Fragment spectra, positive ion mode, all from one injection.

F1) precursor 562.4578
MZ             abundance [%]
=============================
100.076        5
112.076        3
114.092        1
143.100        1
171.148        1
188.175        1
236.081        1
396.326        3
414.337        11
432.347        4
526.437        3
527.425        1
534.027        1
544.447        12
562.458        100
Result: C33H60N3O4+; most likely C33H59N3O4 as [M+H]+. No structure assigned. Class: Steroids and steroid derivatives. RT = 4.6 min.
Chance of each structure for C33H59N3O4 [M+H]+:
CC(=O)NCCCCNCCCNC(=O)CCC(C)C1CCC2C3CCC4CC(O)CCC4(C)C3CC(O)C12C: 30%
CC(=O)NCCCCNCCCNC(=O)CCC(C)C1CCC2C3CC(O)C4CC(O)CCC4(C)C3CCC12C: 13%
N-acetyl-spermidine-CDCA, CC(=O)NCCCCNCCCNC(=O)CCC(C)C1CCC2C3C(O)CC4CC(O)CCC4(C)C3CCC12C: 12%
something else: 45%
Peak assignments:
100.076 C5H10NO+
112.076 C6H10NO+
114.092 C6H12NO+
171.148 C9H19N2O+
188.175 C9H22N3O+
414.337 C27H44NO2+ loss of C6H16N2O2
432.347 C27H46NO3+ loss of C6H14N2O
526.437 C33H56N3O2+ loss of 2 H2O
544.447 C33H58N3O3+ loss of H2O
562.458 C33H60N3O4+ (precursor)

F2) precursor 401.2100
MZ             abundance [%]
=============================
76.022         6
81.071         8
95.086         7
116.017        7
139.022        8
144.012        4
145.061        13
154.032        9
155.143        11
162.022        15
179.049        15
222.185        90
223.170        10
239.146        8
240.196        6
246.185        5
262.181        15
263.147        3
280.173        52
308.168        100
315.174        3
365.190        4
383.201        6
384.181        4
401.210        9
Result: C19H33N2O5S+; most likely C19H32N2O5S as [M+H]+. No structure assigned. RT = 4.7 min.
Peak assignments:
76.022 C2H6NS+
81.071 C6H9+
95.086 C7H11+
116.017 C4H6NOS+
139.022 C7H7OS+
145.061 C5H9N2O3+
154.032 C7H8NOS+
155.143 C10H19O+
162.022 C5H8NO3S+
222.185 C14H24NO+ loss of C5H9NO4S
223.170 C14H23O2+ loss of C5H10N2O3S
239.146 C14H23OS+ loss of C5H10N2O4
240.196 C14H26NO2+ loss of C5H7NO3S
246.185 C16H24NO+ loss of C3H9NO4S
262.181 C16H24NO2+ loss of C3H9NO3S
280.173 C16H26NOS+ loss of C3H7NO4
308.168 C17H26NO2S+ loss of C2H7NO3
383.201 C19H31N2O4S+ loss of H2O
401.210 C19H33N2O5S+ (precursor)

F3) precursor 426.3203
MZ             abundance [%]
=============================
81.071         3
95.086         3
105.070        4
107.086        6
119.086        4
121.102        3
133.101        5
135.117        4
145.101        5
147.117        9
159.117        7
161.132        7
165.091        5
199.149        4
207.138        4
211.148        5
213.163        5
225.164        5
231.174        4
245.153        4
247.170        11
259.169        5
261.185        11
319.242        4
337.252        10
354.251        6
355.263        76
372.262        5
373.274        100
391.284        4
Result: Level 3: C24H40O5 | [M+NH4]+ | cholic acid or isomer | OC1CC2C(C(O)CC3CC(O)CCC32C)C2CCC(C(C)CCC(=O)O)C12C. RT = 4.7 min.
Peak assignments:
81.071 C6H9+
95.086 C7H11+
105.070 C8H9+
107.086 C8H11+
119.086 C9H11+
121.102 C9H13+
133.101 C10H13+
135.117 C10H15+
145.101 C11H13+
147.117 C11H15+
159.117 C12H15+
161.132 C12H17+
199.149 C15H19+
207.138 C13H19O2+
211.148 C16H19+
213.163 C16H21+
225.164 C17H21+
337.252 C24H33O+ loss of H11NO4
355.263 C24H35O2+ loss of H9NO3
373.274 C24H37O3+ loss of 2 H2O + NH3

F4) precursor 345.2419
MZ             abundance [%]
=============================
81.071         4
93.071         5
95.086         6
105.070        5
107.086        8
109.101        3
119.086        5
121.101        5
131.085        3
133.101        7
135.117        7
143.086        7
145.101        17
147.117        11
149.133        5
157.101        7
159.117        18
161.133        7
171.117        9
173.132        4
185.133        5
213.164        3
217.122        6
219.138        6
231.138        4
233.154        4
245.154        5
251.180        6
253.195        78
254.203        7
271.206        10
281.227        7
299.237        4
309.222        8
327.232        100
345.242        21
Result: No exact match. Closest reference: androstanedione, CC12CCC3C(CCC4CC(=O)CCC43C)C1CCC2=O ([M+H]+ 289.2162), shifted by +56.0262 (+C3H4O). Likely C22H32O3, observed as [M+H]+. The formula is firmer than the structure. RT = 4.8 min.
Peak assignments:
81.071 C6H9+
93.071 C7H9+
95.086 C7H11+
105.070 C8H9+
107.086 C8H11+
109.101 C8H13+
119.086 C9H11+
121.101 C9H13+
131.085 C10H11+
133.101 C10H13+
135.117 C10H15+
145.101 C11H13+
147.117 C11H15+ loss of C11H18O3
149.133 C11H17+ loss of C11H16O3
157.101 C12H13+ loss of C10H20O3
159.117 C12H15+ loss of C10H18O3
161.133 C12H17+ loss of C10H16O3
171.117 C13H15+ loss of C9H18O3
173.132 C13H17+ loss of C9H16O3
185.133 C14H17+ loss of C8H16O3
213.164 C16H21+ loss of C6H12O3
217.122 C14H17O2+ loss of C8H16O
219.138 C14H19O2+ loss of C8H14O
233.154 C15H21O2+ loss of C7H12O
245.154 C16H21O2+ loss of C6H12O
253.195 C19H25+ loss of C3H8O3
271.206 C19H27O+ loss of C3H6O2
299.237 C21H31O+ loss of CH2O2
309.222 C22H29O+ loss of 2 H2O
327.232 C22H31O2+ loss of H2O
345.242 C22H33O3+ (precursor)

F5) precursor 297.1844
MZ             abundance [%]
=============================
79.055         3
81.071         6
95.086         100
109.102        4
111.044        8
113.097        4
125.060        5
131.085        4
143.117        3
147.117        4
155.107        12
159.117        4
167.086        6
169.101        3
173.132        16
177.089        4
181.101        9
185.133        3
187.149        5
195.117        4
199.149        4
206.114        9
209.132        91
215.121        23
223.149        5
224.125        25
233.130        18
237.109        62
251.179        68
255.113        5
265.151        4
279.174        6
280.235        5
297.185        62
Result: Tentative composition C20H25O2+. RT = 4.8 min.
Peak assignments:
81.071 C6H9+
95.086 C7H11+
111.044 C6H7O2+ loss of C14H18
113.097 C7H13O+ loss of C13H12O
125.060 C7H9O2+ loss of C13H16
147.117 C11H15+ loss of C9H10O2
155.107 C9H15O2+ loss of C11H10
167.086 C13H11+ loss of C7H14O2
173.132 C13H17+ loss of C7H8O2
181.101 C14H13+ loss of C6H12O2
187.149 C14H19+ loss of C6H6O2
195.117 C15H15+ loss of C5H10O2
199.149 C15H19+ loss of C5H6O2
209.132 C16H17+ loss of C4H8O2
223.149 C17H19+ loss of C3H6O2
251.179 C19H23+ loss of CH2O2
297.185 C20H25O2+ (precursor)

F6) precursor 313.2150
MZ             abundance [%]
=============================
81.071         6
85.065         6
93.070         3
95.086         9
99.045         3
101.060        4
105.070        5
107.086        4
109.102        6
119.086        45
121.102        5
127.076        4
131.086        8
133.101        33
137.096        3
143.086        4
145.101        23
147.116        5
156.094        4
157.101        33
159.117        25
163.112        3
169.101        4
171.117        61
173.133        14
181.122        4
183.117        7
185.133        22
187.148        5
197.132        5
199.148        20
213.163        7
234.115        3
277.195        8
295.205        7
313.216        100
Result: Tentative composition C21H29O2+. RT = 4.8 min.
Peak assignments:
81.071 C6H9+
85.065 C5H9O+
93.070 C7H9+
95.086 C7H11+
99.045 C5H7O2+
101.060 C5H9O2+
105.070 C8H9+
107.086 C8H11+
109.102 C8H13+
119.086 C9H11+ loss of C12H18O2
121.102 C9H13+ loss of C12H16O2
127.076 C7H11O2+ loss of C14H18
131.086 C10H11+ loss of C11H18O2
133.101 C10H13+ loss of C11H16O2
137.096 C9H13O+ loss of C12H16O
143.086 C11H11+ loss of C10H18O2
145.101 C11H13+ loss of C10H16O2
147.116 C11H15+ loss of C10H14O2
157.101 C12H13+ loss of C9H16O2
159.117 C12H15+ loss of C9H14O2
163.112 C11H15O+ loss of C10H14O
169.101 C13H13+ loss of C8H16O2
171.117 C13H15+ loss of C8H14O2
173.133 C13H17+ loss of C8H12O2
181.122 C11H17O2+ loss of C10H12
183.117 C14H15+ loss of C7H14O2
185.133 C14H17+ loss of C7H12O2
187.148 C14H19+ loss of C7H10O2
197.132 C15H17+ loss of C6H12O2
199.148 C15H19+ loss of C6H10O2
213.163 C16H21+ loss of C5H8O2
277.195 C21H25+ loss of 2 H2O
295.205 C21H27O+ loss of H2O
313.216 C21H29O2+ (precursor)

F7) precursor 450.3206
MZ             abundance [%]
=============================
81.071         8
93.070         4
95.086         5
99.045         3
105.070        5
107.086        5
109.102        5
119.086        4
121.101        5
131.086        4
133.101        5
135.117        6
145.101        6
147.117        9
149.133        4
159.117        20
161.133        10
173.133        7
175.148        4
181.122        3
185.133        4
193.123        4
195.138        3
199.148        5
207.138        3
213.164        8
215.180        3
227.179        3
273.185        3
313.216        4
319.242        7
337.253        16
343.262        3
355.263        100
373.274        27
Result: The ion is C26H44NO5+. RT = 4.8 min.
Peak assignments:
81.071 C6H9+
95.086 C7H11+
105.070 C8H9+
107.086 C8H11+
109.102 C8H13+
119.086 C9H11+
121.101 C9H13+
133.101 C10H13+
135.117 C10H15+
145.101 C11H13+
147.117 C11H15+
159.117 C12H15+
161.133 C12H17+
173.133 C13H17+
175.148 C13H19+
199.148 C15H19+
213.164 C16H21+
319.242 C24H31+ loss of C2H13NO5
337.253 C24H33O+ loss of C2H11NO4
355.263 C24H35O2+ loss of C2H9NO3
373.274 C24H37O3+ loss of C2H7NO2

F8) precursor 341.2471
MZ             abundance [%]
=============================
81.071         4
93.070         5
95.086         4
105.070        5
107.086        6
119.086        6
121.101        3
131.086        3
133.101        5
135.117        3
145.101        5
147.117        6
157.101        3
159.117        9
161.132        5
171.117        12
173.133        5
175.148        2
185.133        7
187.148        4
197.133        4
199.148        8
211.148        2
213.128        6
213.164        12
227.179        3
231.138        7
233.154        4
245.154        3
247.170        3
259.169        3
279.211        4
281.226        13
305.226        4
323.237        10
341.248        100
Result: The ion is C23H33O2+. RT = 4.9 min.
Peak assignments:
81.071 C6H9+
93.070 C7H9+
95.086 C7H11+
105.070 C8H9+
107.086 C8H11+
119.086 C9H11+
121.101 C9H13+
131.086 C10H11+
133.101 C10H13+
135.117 C10H15+
145.101 C11H13+ loss of C12H20O2
147.117 C11H15+ loss of C12H18O2
157.101 C12H13+ loss of C11H20O2
159.117 C12H15+ loss of C11H18O2
161.132 C12H17+ loss of C11H16O2
171.117 C13H15+ loss of C10H18O2
173.133 C13H17+ loss of C10H16O2
175.148 C13H19+ loss of C10H14O2
185.133 C14H17+ loss of C9H16O2
187.148 C14H19+ loss of C9H14O2
197.133 C15H17+ loss of C8H16O2
199.148 C15H19+ loss of C8H14O2
211.148 C16H19+ loss of C7H14O2
213.128 C15H17O+ loss of C8H16O
213.164 C16H21+ loss of C7H12O2
227.179 C17H23+ loss of C6H10O2
231.138 C15H19O2+ loss of C8H14
233.154 C15H21O2+ loss of C8H12
245.154 C16H21O2+ loss of C7H12
247.170 C16H23O2+ loss of C7H10
259.169 C17H23O2+ loss of C6H10
279.211 C21H27+ loss of C2H6O2
281.226 C21H29+ loss of C2H4O2
323.237 C23H31O+ loss of H2O
341.248 C23H33O2+ (precursor)

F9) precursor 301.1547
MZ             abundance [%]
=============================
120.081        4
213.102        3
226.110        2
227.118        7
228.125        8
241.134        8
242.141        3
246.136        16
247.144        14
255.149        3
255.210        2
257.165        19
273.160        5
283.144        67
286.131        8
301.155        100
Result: C17H21N2O3+; most likely C17H20N2O3 as [M+H]+. No structure assigned. RT = 4.9 min.
Chance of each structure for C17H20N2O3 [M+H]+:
C=CC1=C(C)C(=O)NC1=Cc1[nH]c(C)c(CCC(=O)O)c1C: 16%
something else: 84%
Peak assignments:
120.081 C8H10N+ loss of C9H11NO3
227.118 C14H15N2O+ loss of C3H6O2
228.125 C14H16N2O+•
241.134 C15H17N2O+ loss of C2H4O2
246.136 C14H18N2O2+•
247.144 C14H19N2O2+ loss of C3H2O
255.149 C16H19N2O+ loss of CH2O2
257.165 C16H21N2O+ loss of CO2
273.160 C16H21N2O2+ loss of CO
283.144 C17H19N2O2+ loss of H2O
286.131 C16H18N2O3+•
301.155 C17H21N2O3+ (precursor)

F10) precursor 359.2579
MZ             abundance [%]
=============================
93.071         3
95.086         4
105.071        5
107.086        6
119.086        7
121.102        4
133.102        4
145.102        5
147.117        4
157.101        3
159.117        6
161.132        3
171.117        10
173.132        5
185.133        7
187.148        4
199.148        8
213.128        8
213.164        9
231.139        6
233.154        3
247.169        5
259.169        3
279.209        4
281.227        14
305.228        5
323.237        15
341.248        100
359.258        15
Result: The ion is C23H35O3+. RT = 4.9 min.
Peak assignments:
95.086 C7H11+
105.071 C8H9+
107.086 C8H11+
119.086 C9H11+
133.102 C10H13+
145.102 C11H13+
147.117 C11H15+
159.117 C12H15+
171.117 C13H15+ loss of C10H20O3
173.132 C13H17+ loss of C10H18O3
185.133 C14H17+ loss of C9H18O3
187.148 C14H19+ loss of C9H16O3
199.148 C15H19+ loss of C8H16O3
213.128 C15H17O+ loss of C8H18O2
213.164 C16H21+ loss of C7H14O3
231.139 C15H19O2+ loss of C8H16O
247.169 C16H23O2+ loss of C7H12O
281.227 C21H29+ loss of C2H6O3
305.228 C23H29+ loss of 3 H2O
323.237 C23H31O+ loss of 2 H2O
341.248 C23H33O2+ loss of H2O
359.258 C23H35O3+ (precursor)

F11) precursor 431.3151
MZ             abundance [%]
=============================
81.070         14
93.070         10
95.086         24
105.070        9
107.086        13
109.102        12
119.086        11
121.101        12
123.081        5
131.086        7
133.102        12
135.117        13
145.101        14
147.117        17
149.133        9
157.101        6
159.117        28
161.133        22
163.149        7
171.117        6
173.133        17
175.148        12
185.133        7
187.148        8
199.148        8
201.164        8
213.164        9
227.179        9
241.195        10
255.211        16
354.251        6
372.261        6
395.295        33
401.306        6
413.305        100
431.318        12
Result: The ion is C27H43O4+. Class: Steroids and steroid derivatives. RT = 4.9 min.
Peak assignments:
81.070 C6H9+
93.070 C7H9+
95.086 C7H11+
105.070 C8H9+
107.086 C8H11+
109.102 C8H13+
119.086 C9H11+
121.101 C9H13+
123.081 C8H11O+
131.086 C10H11+
133.102 C10H13+
135.117 C10H15+
145.101 C11H13+
147.117 C11H15+
149.133 C11H17+
157.101 C12H13+
159.117 C12H15+
161.133 C12H17+
163.149 C12H19+
171.117 C13H15+
173.133 C13H17+
175.148 C13H19+
185.133 C14H17+
187.148 C14H19+
199.148 C15H19+
201.164 C15H21+
213.164 C16H21+
227.179 C17H23+
241.195 C18H25+ loss of C9H18O4
255.211 C19H27+ loss of C8H16O4
395.295 C27H39O2+ loss of 2 H2O
401.306 C26H41O3+ loss of CH2O
413.305 C27H41O3+ loss of H2O
431.318 C27H43O4+ (precursor)

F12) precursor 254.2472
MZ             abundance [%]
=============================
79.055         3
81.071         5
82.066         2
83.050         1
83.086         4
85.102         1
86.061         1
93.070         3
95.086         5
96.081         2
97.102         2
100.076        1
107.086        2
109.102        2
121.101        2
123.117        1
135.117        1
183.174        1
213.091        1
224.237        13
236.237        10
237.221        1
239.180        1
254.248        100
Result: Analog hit: SPB 17:1;O2 | [M+H-H2O]+ | delta -14.0157 | -CH2. Ion formula C16H32NO+. The link is tentative. RT = 5.0 min.
Peak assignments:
79.055 C6H7+ loss of C10H25NO
81.071 C6H9+ loss of C10H23NO
83.086 C6H11+ loss of C10H21NO
93.070 C7H9+ loss of C9H23NO
95.086 C7H11+ loss of C9H21NO
97.102 C7H13+ loss of C9H19NO
107.086 C8H11+ loss of C8H21NO
109.102 C8H13+ loss of C8H19NO
121.101 C9H13+ loss of C7H19NO
135.117 C10H15+ loss of C6H17NO
183.174 C12H23O+ loss of C4H9N
224.237 C15H30N+ loss of CH2O
236.237 C16H30N+ loss of H2O
254.248 C16H32NO+ (precursor)

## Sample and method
Organism: Mus musculus
Acquired on: Q Exactive
Health: healthy
Method: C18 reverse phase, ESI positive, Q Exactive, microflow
Extract: methanol-water (4:1)
Material: feces
Time: day 47
Treatment: iron-deficient diet
Dataset: 09182020 Mouse diet study microflow
